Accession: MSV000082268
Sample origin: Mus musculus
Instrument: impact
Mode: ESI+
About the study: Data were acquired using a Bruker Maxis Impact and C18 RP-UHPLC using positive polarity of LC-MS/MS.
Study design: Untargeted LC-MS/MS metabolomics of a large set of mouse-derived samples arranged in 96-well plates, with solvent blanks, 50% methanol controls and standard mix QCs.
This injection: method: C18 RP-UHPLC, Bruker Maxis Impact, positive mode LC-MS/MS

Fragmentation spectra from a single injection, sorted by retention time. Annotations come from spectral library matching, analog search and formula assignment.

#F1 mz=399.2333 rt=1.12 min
[399.235,999] [C17H31N6O5+ (precursor)] [158.091,657] [C6H12N3O2+] [197.126,607] [C10H17N2O2+] [175.118,315] [C6H15N4O2+] [116.070,220] [C5H10NO2+] [86.095,173] [C5H12N+] [244.165,103] [112.087,100] [271.173,97] [C12H23N4O3+] [156.111,93] [C7H14N3O+] [110.067,88] [115.086,83] [C5H11N2O+] [133.057,82] [147.111,77] [382.206,74] [C17H28N5O5+] [84.043,70] [C4H6NO+] [129.099,70] [136.075,70]
-> [M+H]+ of C17H30N6O5. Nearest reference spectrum Pyroglutamylisoleucylarginine, CCC(C)C(NC(=O)C1CCC(=O)N1)C(=O)NC(CCCN=C(N)N)C(=O)O; the fit is partial, so an isomer is as likely.

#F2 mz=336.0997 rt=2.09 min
[190.030,999] [C10H8NOS+] [174.075,396] [C7H12NO4+] [189.030,347] [148.074,307] [C9H10NO+] [143.025,276] [C5H7N2OS+] [146.059,205] [C9H8NO+] [191.033,177] [216.047,127] [C12H10NOS+] [134.056,74] [192.045,73] [C10H10NOS+] [149.011,68] [175.084,65] [C10H11N2O+] [149.076,64] [86.005,63] [C3H4NS+] [110.070,58] [C5H8N3+] [120.078,51] [336.098,49] [C15H18N3O4S+ (precursor)] [200.090,48] [C9H14NO4+]
-> C15H18N3O4S+; most likely C15H17N3O4S as [M+H]+. No structure assigned.
Ranked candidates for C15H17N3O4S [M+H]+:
  O=C(O)CNC(=O)C1CSC(Cc2c[nH]c3ccc(O)cc23)N1 (in silico) 23%
  other 77%

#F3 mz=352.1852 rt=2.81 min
[136.074,999] [C8H10NO+] [120.079,814] [86.095,170] [C5H12N+] [159.111,153] [C7H15N2O2+] [137.078,105] [121.082,104] [119.048,97] [C8H7O+] [110.069,93] [C5H8N3+] [143.115,86] [C7H15N2O+] [233.164,86] [C14H21N2O+] [132.099,74] [C6H14NO2+] [166.084,64] [C9H12NO2+] [91.053,51] [C7H7+] [103.053,36] [203.130,35] [147.045,35] [148.075,33] [207.112,32]
-> C17H26N3O5+; most likely C17H25N3O5 as [M+H]+. No structure assigned.

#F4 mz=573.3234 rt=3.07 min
[215.137,999] [C10H19N2O3+] [243.131,488] [232.127,307] [C9H18N3O4+] [215.102,231] [214.116,220] [C9H16N3O3+] [197.126,158] [C10H17N2O2+] [342.199,120] [C16H28N3O5+] [216.138,118] [198.076,111] [458.262,104] [226.117,93] [C10H16N3O3+] [186.123,87] [86.095,85] [C5H12N+] [324.190,85] [C16H26N3O4+] [331.194,84] [C14H27N4O5+] [173.090,79] [C7H13N2O3+] [571.345,72] [457.228,69]
-> C25H45N6O9+; most likely C25H44N6O9 as [M+H]+. No structure assigned.

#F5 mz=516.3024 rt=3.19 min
[203.101,999] [C8H15N2O4+] [173.126,730] [C8H17N2O2+] [201.122,480] [C9H17N2O3+] [187.141,195] [C9H19N2O2+] [86.095,179] [C5H12N+] [215.137,162] [C10H19N2O3+] [185.164,119] [C10H21N2O+] [204.103,97] [213.157,95] [C11H21N2O2+] [120.080,87] [174.129,82] [314.203,77] [C15H28N3O4+] [296.196,75] [316.184,63] [C14H26N3O5+] [202.124,51] [70.063,49] [C4H8N+] [229.150,47] [129.099,43]
-> C23H42N5O8+; most likely C23H41N5O8 as [M+H]+. No structure assigned.

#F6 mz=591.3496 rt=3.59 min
[318.180,999] [233.163,858] [C14H21N2O+] [261.158,619] [C15H21N2O2+] [120.079,561] [242.148,412] [C11H20N3O3+] [389.216,406] [C20H29N4O4+] [203.137,273] [C9H19N2O3+] [86.096,242] [C5H12N+] [319.183,237] [361.223,224] [C19H29N4O3+] [234.167,158] [171.111,126] [C8H15N2O2+] [262.162,118] [474.306,106] [390.221,94] [502.303,89] [157.131,83] [C8H17N2O+] [591.349,78] [C29H47N6O7+ (precursor)]
-> C29H47N6O7+; most likely C29H46N6O7 as [M+H]+. No structure assigned.

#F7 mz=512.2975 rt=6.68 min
[327.288,999] [C20H39O3+] [328.288,155] [98.983,124] [H4O4P+] [155.008,114] [C3H8O5P+] [340.277,97] [339.287,67] [C21H39O3+] [253.253,59] [173.021,51]
-> Ion formula C23H47NO9P+; adduct and structure open. Likely class: Glycerophospholipids.

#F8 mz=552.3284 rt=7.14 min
[367.319,999] [C23H43O3+] [368.324,366] [155.009,221] [C3H8O5P+] [173.017,214] [380.315,142] [293.282,115] [C20H37O+] [135.113,44]
-> Ion formula C26H51NO9P+; adduct and structure open. Likely class: Glycerophospholipids.
